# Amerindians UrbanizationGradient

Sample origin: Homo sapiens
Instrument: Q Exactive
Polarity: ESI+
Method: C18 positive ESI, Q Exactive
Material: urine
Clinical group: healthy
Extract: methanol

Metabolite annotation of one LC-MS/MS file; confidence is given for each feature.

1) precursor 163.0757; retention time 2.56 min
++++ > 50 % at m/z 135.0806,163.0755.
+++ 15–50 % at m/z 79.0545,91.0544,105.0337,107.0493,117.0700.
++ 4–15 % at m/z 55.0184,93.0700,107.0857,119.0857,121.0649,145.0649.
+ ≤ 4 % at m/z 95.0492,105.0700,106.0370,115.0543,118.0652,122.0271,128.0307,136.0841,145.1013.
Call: Composition C10H11O2+; not identified further.
Peak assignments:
55.0184: C3H3O+
79.0545: C6H7+ loss of C4H4O2
91.0544: C7H7+ loss of C3H4O2
93.0700: C7H9+ loss of C3H2O2
105.0337: C7H5O+ loss of C3H6O
107.0493: C7H7O+ loss of C3H4O
107.0857: C8H11+ loss of C2O2
117.0700: C9H9+ loss of CH2O2
119.0857: C9H11+ loss of CO2
121.0649: C8H9O+ loss of C2H2O
135.0806: C9H11O+ loss of CO
145.0649: C10H9O+ loss of H2O
163.0755: C10H11O2+ (precursor)

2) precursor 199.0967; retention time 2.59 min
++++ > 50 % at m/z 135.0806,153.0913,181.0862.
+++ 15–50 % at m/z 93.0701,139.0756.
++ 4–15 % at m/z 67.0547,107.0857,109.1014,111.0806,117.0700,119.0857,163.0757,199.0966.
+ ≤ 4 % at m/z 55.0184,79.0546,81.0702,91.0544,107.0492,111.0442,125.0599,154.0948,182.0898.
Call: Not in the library, but it fragments like a known compound (CC(C(=O)O)=C1CCC2(C)CCC(O)C(C)C2C1=O) offset by -68.0626 = -C5H8. Ion C10H15O4+, neutral C10H14O4. Most simply a prenyl unit removed, position undetermined. The link is tentative.
Peak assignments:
55.0184: C3H3O+
67.0547: C5H7+
79.0546: C6H7+
81.0702: C6H9+
91.0544: C7H7+
93.0701: C7H9+
107.0492: C7H7O+ loss of C3H8O3
107.0857: C8H11+ loss of C2H4O4
109.1014: C8H13+ loss of C2H2O4
111.0806: C7H11O+ loss of C3H4O3
117.0700: C9H9+ loss of CH6O4
119.0857: C9H11+ loss of CH4O4
135.0806: C9H11O+ loss of CH2O2 + H2O
139.0756: C8H11O2+ loss of C2H4O2
153.0913: C9H13O2+ loss of CH2O2
163.0757: C10H11O2+ loss of 2 H2O
181.0862: C10H13O3+ loss of H2O
199.0966: C10H15O4+ (precursor)

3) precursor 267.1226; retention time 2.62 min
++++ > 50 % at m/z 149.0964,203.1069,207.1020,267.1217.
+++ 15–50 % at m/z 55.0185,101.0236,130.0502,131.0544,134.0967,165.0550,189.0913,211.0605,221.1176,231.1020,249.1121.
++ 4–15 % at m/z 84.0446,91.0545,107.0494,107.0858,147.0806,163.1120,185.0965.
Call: The ion is best explained as C14H19O5+.
Peak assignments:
55.0185: C3H3O+
91.0545: C7H7+
101.0236: C4H5O3+
107.0494: C7H7O+
107.0858: C8H11+
147.0806: C10H11O+
149.0964: C10H13O+
163.1120: C11H15O+
165.0550: C9H9O3+
185.0965: C13H13O+ loss of CH6O4
189.0913: C12H13O2+ loss of C2H6O3
203.1069: C13H15O2+ loss of CH2O2 + H2O
207.1020: C12H15O3+ loss of C2H4O2
211.0605: C10H11O5+ loss of C4H8
221.1176: C13H17O3+ loss of CH2O2
231.1020: C14H15O3+ loss of 2 H2O
249.1121: C14H17O4+ loss of H2O
267.1217: C14H19O5+ (precursor)

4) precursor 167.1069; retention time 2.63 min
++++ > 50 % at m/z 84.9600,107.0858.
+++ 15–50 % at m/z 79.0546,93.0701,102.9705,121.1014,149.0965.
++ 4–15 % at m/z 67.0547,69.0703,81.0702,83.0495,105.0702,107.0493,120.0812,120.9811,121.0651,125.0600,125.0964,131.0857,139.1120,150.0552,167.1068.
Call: Composition C10H15O2+; not identified further.
Peak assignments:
67.0547: C5H7+
69.0703: C5H9+ loss of C5H6O2
79.0546: C6H7+ loss of C4H8O2
81.0702: C6H9+ loss of C4H6O2
83.0495: C5H7O+ loss of C5H8O
93.0701: C7H9+ loss of C3H6O2
105.0702: C8H9+ loss of C2H6O2
107.0493: C7H7O+ loss of C3H8O
107.0858: C8H11+ loss of C2H4O2
121.0651: C8H9O+ loss of C2H6O
121.1014: C9H13+ loss of CH2O2
125.0600: C7H9O2+ loss of C3H6
125.0964: C8H13O+ loss of C2H2O
131.0857: C10H11+ loss of 2 H2O
139.1120: C9H15O+ loss of CO
149.0965: C10H13O+ loss of H2O
167.1068: C10H15O2+ (precursor)

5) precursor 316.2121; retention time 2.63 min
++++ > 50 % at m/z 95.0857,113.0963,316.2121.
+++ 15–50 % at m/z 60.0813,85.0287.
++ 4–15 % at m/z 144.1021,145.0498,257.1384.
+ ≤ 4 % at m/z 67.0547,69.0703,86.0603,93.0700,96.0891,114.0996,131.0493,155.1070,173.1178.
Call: Likely formula C16H29NO5 ([M+H]+, ion C16H30NO5+).
Peak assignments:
60.0813: C3H10N+
85.0287: C4H5O2+
95.0857: C7H11+
113.0963: C7H13O+
144.1021: C7H14NO2+
145.0498: C6H9O4+
257.1384: C13H21O5+ loss of C3H9N
316.2121: C16H30NO5+ (precursor)

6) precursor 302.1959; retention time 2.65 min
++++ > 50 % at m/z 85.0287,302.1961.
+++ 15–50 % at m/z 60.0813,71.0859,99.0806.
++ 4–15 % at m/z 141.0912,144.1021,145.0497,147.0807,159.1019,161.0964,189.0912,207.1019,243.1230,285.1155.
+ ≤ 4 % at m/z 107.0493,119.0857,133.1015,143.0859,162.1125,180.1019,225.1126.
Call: Level 3: CAR 8:1;O | C15H27NO5 | [M+H]+.
Peak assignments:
60.0813: C3H10N+
71.0859: C5H11+
85.0287: C4H5O2+
99.0806: C6H11O+
119.0857: C9H11+
141.0912: C8H13O2+
144.1021: C7H14NO2+
145.0497: C6H9O4+
147.0807: C10H11O+
159.1019: C8H15O3+
161.0964: C11H13O+
162.1125: C7H16NO3+
189.0912: C12H13O2+
207.1019: C12H15O3+ loss of C3H13NO2
243.1230: C12H19O5+ loss of C3H9N
302.1961: C15H28NO5+ (precursor)

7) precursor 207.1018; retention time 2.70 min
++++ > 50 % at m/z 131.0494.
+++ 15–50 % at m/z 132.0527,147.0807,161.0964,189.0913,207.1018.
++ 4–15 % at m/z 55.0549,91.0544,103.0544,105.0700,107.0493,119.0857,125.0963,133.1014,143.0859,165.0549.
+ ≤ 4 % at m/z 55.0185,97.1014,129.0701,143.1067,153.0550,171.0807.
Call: Composition C12H15O3+; not identified further.
Peak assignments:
55.0549: C4H7+
91.0544: C7H7+
103.0544: C8H7+
105.0700: C8H9+
107.0493: C7H7O+
119.0857: C9H11+ loss of C3H4O3
125.0963: C8H13O+ loss of C4H2O2
131.0494: C9H7O+ loss of C3H8O2
133.1014: C10H13+ loss of C2H2O3
143.0859: C11H11+ loss of CH2O2 + H2O
147.0807: C10H11O+ loss of C2H4O2
161.0964: C11H13O+ loss of CH2O2
165.0549: C9H9O3+ loss of C3H6
189.0913: C12H13O2+ loss of H2O
207.1018: C12H15O3+ (precursor)

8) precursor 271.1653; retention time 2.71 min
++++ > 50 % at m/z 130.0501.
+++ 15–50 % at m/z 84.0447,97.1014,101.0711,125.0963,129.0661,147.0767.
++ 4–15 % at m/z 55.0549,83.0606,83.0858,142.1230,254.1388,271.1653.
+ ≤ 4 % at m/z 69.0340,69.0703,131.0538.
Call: Composition C13H23N2O4+; not identified further. Class: Carboxylic acids and derivatives.
Peak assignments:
55.0549: C4H7+
83.0606: C4H7N2+
83.0858: C6H11+
84.0447: C4H6NO+
97.1014: C7H13+
101.0711: C4H9N2O+
125.0963: C8H13O+
129.0661: C5H9N2O2+
130.0501: C5H8NO3+
142.1230: C8H16NO+
147.0767: C5H11N2O3+
254.1388: C13H20NO4+ loss of NH3
271.1653: C13H23N2O4+ (precursor)

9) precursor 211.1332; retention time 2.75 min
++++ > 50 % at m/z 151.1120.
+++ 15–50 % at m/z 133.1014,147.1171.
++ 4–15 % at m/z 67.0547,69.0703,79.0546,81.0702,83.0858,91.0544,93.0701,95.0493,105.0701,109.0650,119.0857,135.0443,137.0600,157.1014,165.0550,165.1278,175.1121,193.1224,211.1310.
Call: Composition C12H19O3+; not identified further.
Peak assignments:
67.0547: C5H7+
69.0703: C5H9+
79.0546: C6H7+
81.0702: C6H9+
83.0858: C6H11+
91.0544: C7H7+
93.0701: C7H9+
95.0493: C6H7O+
105.0701: C8H9+
109.0650: C7H9O+
119.0857: C9H11+ loss of C3H8O3
133.1014: C10H13+ loss of C2H6O3
137.0600: C8H9O2+ loss of C4H10O
147.1171: C11H15+ loss of CH2O2 + H2O
151.1120: C10H15O+ loss of C2H4O2
157.1014: C12H13+ loss of 3 H2O
165.1278: C11H17O+ loss of CH2O2
175.1121: C12H15O+ loss of 2 H2O
193.1224: C12H17O2+ loss of H2O
211.1310: C12H19O3+ (precursor)

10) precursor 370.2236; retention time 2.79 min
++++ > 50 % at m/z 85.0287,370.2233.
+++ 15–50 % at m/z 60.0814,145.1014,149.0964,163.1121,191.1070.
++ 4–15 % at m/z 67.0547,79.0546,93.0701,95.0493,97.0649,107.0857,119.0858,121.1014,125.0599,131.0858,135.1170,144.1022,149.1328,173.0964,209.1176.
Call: [M+H]+ of CAR 12:3;O2, C19H31NO6 (rule-based lipid annotation). The places of the oxygens and of any double bond are not determined.
Peak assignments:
60.0814: C3H10N+
67.0547: C5H7+
79.0546: C6H7+
85.0287: C4H5O2+
93.0701: C7H9+
95.0493: C6H7O+
97.0649: C6H9O+
107.0857: C8H11+
119.0858: C9H11+
121.1014: C9H13+
125.0599: C7H9O2+
131.0858: C10H11+
135.1170: C10H15+
144.1022: C7H14NO2+
145.1014: C11H13+
149.0964: C10H13O+
149.1328: C11H17+
163.1121: C11H15O+
173.0964: C12H13O+
191.1070: C12H15O2+
209.1176: C12H17O3+
370.2233: C19H32NO6+ (precursor)

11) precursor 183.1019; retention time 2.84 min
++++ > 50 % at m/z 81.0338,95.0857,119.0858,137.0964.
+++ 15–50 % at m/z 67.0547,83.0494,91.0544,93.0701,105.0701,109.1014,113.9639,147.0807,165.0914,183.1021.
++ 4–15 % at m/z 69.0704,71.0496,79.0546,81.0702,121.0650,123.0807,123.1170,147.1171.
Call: Composition C10H15O3+; not identified further.
Peak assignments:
67.0547: C5H7+
69.0704: C5H9+
71.0496: C4H7O+
79.0546: C6H7+
81.0338: C5H5O+
81.0702: C6H9+
83.0494: C5H7O+
91.0544: C7H7+ loss of C3H8O3
93.0701: C7H9+ loss of C3H6O3
95.0857: C7H11+ loss of C3H4O3
105.0701: C8H9+ loss of C2H6O3
109.1014: C8H13+ loss of C2H2O3
119.0858: C9H11+ loss of CH2O2 + H2O
121.0650: C8H9O+ loss of C2H6O2
123.0807: C8H11O+ loss of C2H4O2
137.0964: C9H13O+ loss of CH2O2
147.0807: C10H11O+ loss of 2 H2O
165.0914: C10H13O2+ loss of H2O
183.1021: C10H15O3+ (precursor)

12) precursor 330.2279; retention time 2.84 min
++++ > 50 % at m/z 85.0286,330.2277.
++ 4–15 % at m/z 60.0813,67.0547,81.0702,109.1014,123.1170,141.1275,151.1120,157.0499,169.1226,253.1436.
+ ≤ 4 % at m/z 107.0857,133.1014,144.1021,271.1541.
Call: Fragments are those of a acylcarnitine. Mass fits CAR 10:1;O, C17H31NO5, as [M+H]+.
Peak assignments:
60.0813: C3H10N+
67.0547: C5H7+
81.0702: C6H9+
85.0286: C4H5O2+
109.1014: C8H13+
123.1170: C9H15+
141.1275: C9H17O+
151.1120: C10H15O+
157.0499: C7H9O4+
169.1226: C10H17O2+
253.1436: C14H21O4+ loss of C3H11NO
330.2277: C17H32NO5+ (precursor)

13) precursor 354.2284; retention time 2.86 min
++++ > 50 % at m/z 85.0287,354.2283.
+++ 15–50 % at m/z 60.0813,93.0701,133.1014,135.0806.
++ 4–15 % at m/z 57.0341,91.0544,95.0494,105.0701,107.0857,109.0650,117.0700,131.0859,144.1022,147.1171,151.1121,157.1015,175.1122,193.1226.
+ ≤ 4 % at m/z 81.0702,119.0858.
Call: CAR 12:3;O, C19H31NO5, [M+H]+; acylcarnitine by its class-specific fragments.
Peak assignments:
57.0341: C3H5O+
60.0813: C3H10N+
81.0702: C6H9+
85.0287: C4H5O2+
91.0544: C7H7+
93.0701: C7H9+
95.0494: C6H7O+
105.0701: C8H9+
107.0857: C8H11+
109.0650: C7H9O+
117.0700: C9H9+
119.0858: C9H11+
131.0859: C10H11+
133.1014: C10H13+
135.0806: C9H11O+
144.1022: C7H14NO2+
147.1171: C11H15+
151.1121: C10H15O+
157.1015: C12H13+
175.1122: C12H15O+
193.1226: C12H17O2+
354.2283: C19H32NO5+ (precursor)

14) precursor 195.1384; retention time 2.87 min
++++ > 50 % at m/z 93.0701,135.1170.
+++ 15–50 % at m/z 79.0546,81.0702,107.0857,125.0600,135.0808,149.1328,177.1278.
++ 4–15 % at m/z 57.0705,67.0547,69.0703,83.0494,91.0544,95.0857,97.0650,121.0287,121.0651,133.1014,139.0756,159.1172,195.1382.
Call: Composition C12H19O2+; not identified further.
Peak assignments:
57.0705: C4H9+
67.0547: C5H7+
69.0703: C5H9+
79.0546: C6H7+
81.0702: C6H9+
83.0494: C5H7O+
91.0544: C7H7+
93.0701: C7H9+
95.0857: C7H11+
97.0650: C6H9O+ loss of C6H10O
107.0857: C8H11+ loss of C4H8O2
121.0651: C8H9O+ loss of C4H10O
125.0600: C7H9O2+ loss of C5H10
133.1014: C10H13+ loss of C2H6O2
135.0808: C9H11O+ loss of C3H8O
135.1170: C10H15+ loss of C2H4O2
139.0756: C8H11O2+ loss of C4H8
149.1328: C11H17+ loss of CH2O2
159.1172: C12H15+ loss of 2 H2O
177.1278: C12H17O+ loss of H2O
195.1382: C12H19O2+ (precursor)

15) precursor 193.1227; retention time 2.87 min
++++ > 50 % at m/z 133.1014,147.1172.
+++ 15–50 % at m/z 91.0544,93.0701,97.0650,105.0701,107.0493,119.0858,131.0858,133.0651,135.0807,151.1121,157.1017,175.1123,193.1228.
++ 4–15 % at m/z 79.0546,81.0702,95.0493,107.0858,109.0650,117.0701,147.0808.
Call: Composition C12H17O2+; not identified further.
Peak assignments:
79.0546: C6H7+
81.0702: C6H9+
91.0544: C7H7+
93.0701: C7H9+
95.0493: C6H7O+ loss of C6H10O
97.0650: C6H9O+ loss of C6H8O
105.0701: C8H9+ loss of C4H8O2
107.0493: C7H7O+ loss of C5H10O
107.0858: C8H11+ loss of C4H6O2
109.0650: C7H9O+ loss of C5H8O
117.0701: C9H9+ loss of C3H8O2
119.0858: C9H11+ loss of C3H6O2
131.0858: C10H11+ loss of C2H6O2
133.0651: C9H9O+ loss of C3H8O
133.1014: C10H13+ loss of C2H4O2
135.0807: C9H11O+ loss of C3H6O
147.0808: C10H11O+ loss of C2H6O
147.1172: C11H15+ loss of CH2O2
151.1121: C10H15O+ loss of C2H2O
157.1017: C12H13+ loss of 2 H2O
175.1123: C12H15O+ loss of H2O
193.1228: C12H17O2+ (precursor)

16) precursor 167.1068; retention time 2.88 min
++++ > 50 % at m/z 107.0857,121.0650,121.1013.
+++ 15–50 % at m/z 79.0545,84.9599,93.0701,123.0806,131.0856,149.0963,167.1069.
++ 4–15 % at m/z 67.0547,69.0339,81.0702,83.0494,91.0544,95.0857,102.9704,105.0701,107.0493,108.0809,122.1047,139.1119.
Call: Composition C10H15O2+; not identified further.
Peak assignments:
67.0547: C5H7+
69.0339: C4H5O+ loss of C6H10O
79.0545: C6H7+ loss of C4H8O2
81.0702: C6H9+ loss of C4H6O2
83.0494: C5H7O+ loss of C5H8O
91.0544: C7H7+ loss of C3H8O2
93.0701: C7H9+ loss of C3H6O2
95.0857: C7H11+ loss of C3H4O2
105.0701: C8H9+ loss of C2H6O2
107.0493: C7H7O+ loss of C3H8O
107.0857: C8H11+ loss of C2H4O2
121.0650: C8H9O+ loss of C2H6O
121.1013: C9H13+ loss of CH2O2
123.0806: C8H11O+ loss of C2H4O
131.0856: C10H11+ loss of 2 H2O
139.1119: C9H15O+ loss of CO
149.0963: C10H13O+ loss of H2O
167.1069: C10H15O2+ (precursor)

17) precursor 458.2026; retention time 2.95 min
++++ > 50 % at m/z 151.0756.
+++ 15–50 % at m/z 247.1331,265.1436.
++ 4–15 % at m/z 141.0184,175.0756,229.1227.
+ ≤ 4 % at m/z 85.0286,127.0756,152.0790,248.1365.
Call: Likely formula C21H28O10 ([M+NH4]+, ion C21H32NO10+). Class: Organooxygen compounds.
Peak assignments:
141.0184: C6H5O4+
151.0756: C9H11O2+
175.0756: C11H11O2+
229.1227: C15H17O2+
247.1331: C15H19O3+
265.1436: C15H21O4+
Structure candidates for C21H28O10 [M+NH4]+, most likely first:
gamma-CEHC glucuronide, Cc1c(OC2OC(C(=O)O)C(O)C(O)C2O)cc2c(c1C)OC(C)(CCC(=O)O)CC2 (0.45)
something else (0.55)

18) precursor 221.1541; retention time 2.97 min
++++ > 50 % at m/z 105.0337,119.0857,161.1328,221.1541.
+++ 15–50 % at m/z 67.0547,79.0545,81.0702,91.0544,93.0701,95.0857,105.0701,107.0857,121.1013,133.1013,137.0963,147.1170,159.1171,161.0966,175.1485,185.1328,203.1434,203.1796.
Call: Composition C14H21O2+; not identified further.
Peak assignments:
67.0547: C5H7+
79.0545: C6H7+
81.0702: C6H9+
91.0544: C7H7+
93.0701: C7H9+
95.0857: C7H11+
105.0337: C7H5O+
105.0701: C8H9+
107.0857: C8H11+
119.0857: C9H11+
121.1013: C9H13+
133.1013: C10H13+ loss of C4H8O2
137.0963: C9H13O+ loss of C5H8O
147.1170: C11H15+ loss of C3H6O2
159.1171: C12H15+ loss of C2H6O2
161.0966: C11H13O+ loss of C3H8O
161.1328: C12H17+ loss of C2H4O2
175.1485: C13H19+ loss of CH2O2
185.1328: C14H17+ loss of 2 H2O
203.1434: C14H19O+ loss of H2O
221.1541: C14H21O2+ (precursor)

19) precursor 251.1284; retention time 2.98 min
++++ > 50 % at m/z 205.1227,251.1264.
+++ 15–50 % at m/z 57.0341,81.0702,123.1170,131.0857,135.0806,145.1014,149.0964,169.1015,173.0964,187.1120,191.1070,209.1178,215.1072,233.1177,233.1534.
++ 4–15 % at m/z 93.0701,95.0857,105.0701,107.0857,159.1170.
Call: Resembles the [M+H-H2O]+ spectrum of artemisinin (CC1CCC2C(C)C(=O)OC3OC4(C)CCC1C32OO4, m/z 265.1434); the precursor differs by -CH2. That gives C14H19O4+. The formula is firmer than the structure.
Peak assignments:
57.0341: C3H5O+
81.0702: C6H9+
93.0701: C7H9+
95.0857: C7H11+
105.0701: C8H9+
107.0857: C8H11+
131.0857: C10H11+
135.0806: C9H11O+
145.1014: C11H13+
149.0964: C10H13O+
159.1170: C12H15+ loss of C2H4O4
169.1015: C13H13+ loss of CH6O4
173.0964: C12H13O+ loss of C2H6O3
187.1120: C13H15O+ loss of CH2O2 + H2O
191.1070: C12H15O2+ loss of C2H4O2
205.1227: C13H17O2+ loss of CH2O2
215.1072: C14H15O2+ loss of 2 H2O
233.1177: C14H17O3+ loss of H2O
251.1264: C14H19O4+ (precursor)

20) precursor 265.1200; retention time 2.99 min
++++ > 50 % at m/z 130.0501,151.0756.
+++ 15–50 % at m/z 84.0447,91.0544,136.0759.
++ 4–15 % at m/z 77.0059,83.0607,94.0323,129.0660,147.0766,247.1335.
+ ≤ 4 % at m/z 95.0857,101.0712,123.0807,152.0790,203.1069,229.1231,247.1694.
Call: Formula C13H16N2O4, ion [M+H]+. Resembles Phenylacetylglutamine (c1ccccc1CC(=O)NC(CCC(N)=O)C(=O)O) but not peak for peak; possibly an isomer. Compound class: Organic acids and derivatives / Carboxylic acids and derivatives.
Peak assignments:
83.0607: C4H7N2+
84.0447: C4H6NO+
91.0544: C7H7+
101.0712: C4H9N2O+
129.0660: C5H9N2O2+
130.0501: C5H8NO3+
136.0759: C8H10NO+
147.0766: C5H11N2O3+

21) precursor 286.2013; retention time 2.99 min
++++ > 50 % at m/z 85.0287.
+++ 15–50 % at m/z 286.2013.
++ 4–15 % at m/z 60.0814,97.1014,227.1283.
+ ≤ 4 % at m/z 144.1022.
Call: Composition C15H28NO4+; not identified further. Class: Fatty Acyls.
Peak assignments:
60.0814: C3H10N+
85.0287: C4H5O2+
97.1014: C7H13+
227.1283: C12H19O4+ loss of C3H9N
286.2013: C15H28NO4+ (precursor)

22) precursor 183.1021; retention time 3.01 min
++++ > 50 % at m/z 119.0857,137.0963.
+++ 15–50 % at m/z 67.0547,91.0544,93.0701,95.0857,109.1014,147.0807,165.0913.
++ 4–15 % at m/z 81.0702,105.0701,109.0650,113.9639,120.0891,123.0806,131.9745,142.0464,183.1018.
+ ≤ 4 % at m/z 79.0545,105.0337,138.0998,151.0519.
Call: Likely formula C10H14O3 ([M+H]+, ion C10H15O3+).
Peak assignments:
67.0547: C5H7+
81.0702: C6H9+
91.0544: C7H7+ loss of C3H8O3
93.0701: C7H9+ loss of C3H6O3
95.0857: C7H11+ loss of C3H4O3
105.0701: C8H9+ loss of C2H6O3
109.0650: C7H9O+ loss of C3H6O2
109.1014: C8H13+ loss of C2H2O3
119.0857: C9H11+ loss of CH2O2 + H2O
123.0806: C8H11O+ loss of C2H4O2
137.0963: C9H13O+ loss of CH2O2
147.0807: C10H11O+ loss of 2 H2O
165.0913: C10H13O2+ loss of H2O
183.1018: C10H15O3+ (precursor)

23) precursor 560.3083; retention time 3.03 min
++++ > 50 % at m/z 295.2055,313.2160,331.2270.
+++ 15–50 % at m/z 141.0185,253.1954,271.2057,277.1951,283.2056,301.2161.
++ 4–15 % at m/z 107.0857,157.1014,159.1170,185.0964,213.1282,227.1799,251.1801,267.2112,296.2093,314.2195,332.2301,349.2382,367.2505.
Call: Likely formula C27H42O11 ([M+NH4]+, ion C27H46NO11+). Class: Steroids and steroid derivatives.
Peak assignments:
107.0857: C8H11+
141.0185: C6H5O4+
157.1014: C12H13+
159.1170: C12H15+
185.0964: C13H13O+
213.1282: C15H17O+
227.1799: C17H23+
251.1801: C19H23+
253.1954: C19H25+
267.2112: C20H27+
271.2057: C19H27O+
277.1951: C21H25+
283.2056: C20H27O+
295.2055: C21H27O+
301.2161: C20H29O2+
331.2270: C21H31O3+
349.2382: C21H33O4+
Structure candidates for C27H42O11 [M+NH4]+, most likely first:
CC12CCC(OC3OC(C(=O)O)C(O)C(O)C3O)CC1CCC1C2C(O)CC2(C)C1CCC2(O)C(=O)CO (0.12)
Cortolone-3-glucuronide, CC12CC(OC3OC(C(=O)O)C(O)C(O)C3O)CCC1CCC1C2C(=O)CC2(C)C1CCC2(O)C(O)CO (0.09)
something else (0.79)

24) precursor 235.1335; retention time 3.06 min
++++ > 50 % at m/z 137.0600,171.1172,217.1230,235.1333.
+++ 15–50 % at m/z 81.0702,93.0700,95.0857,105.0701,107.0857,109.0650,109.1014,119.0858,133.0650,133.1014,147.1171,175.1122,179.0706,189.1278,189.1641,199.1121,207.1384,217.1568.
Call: Composition C14H19O3+; not identified further.
Peak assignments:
81.0702: C6H9+
93.0700: C7H9+
95.0857: C7H11+
105.0701: C8H9+
107.0857: C8H11+
109.0650: C7H9O+
109.1014: C8H13+
119.0858: C9H11+
133.0650: C9H9O+
133.1014: C10H13+
137.0600: C8H9O2+ loss of C6H10O
147.1171: C11H15+ loss of C3H4O3
171.1172: C13H15+ loss of CH2O2 + H2O
175.1122: C12H15O+ loss of C2H4O2
179.0706: C10H11O3+ loss of C4H8
189.1278: C13H17O+ loss of CH2O2
199.1121: C14H15O+ loss of 2 H2O
207.1384: C13H19O2+ loss of CO
217.1230: C14H17O2+ loss of H2O
235.1333: C14H19O3+ (precursor)

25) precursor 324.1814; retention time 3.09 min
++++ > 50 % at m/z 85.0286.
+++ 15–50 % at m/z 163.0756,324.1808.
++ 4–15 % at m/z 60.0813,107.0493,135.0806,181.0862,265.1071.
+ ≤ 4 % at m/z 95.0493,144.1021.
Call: Composition C17H26NO5+; not identified further. Class: Fatty Acyls.
Peak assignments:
60.0813: C3H10N+
85.0286: C4H5O2+
107.0493: C7H7O+
135.0806: C9H11O+
163.0756: C10H11O2+
181.0862: C10H13O3+
265.1071: C14H17O5+ loss of C3H9N
324.1808: C17H26NO5+ (precursor)
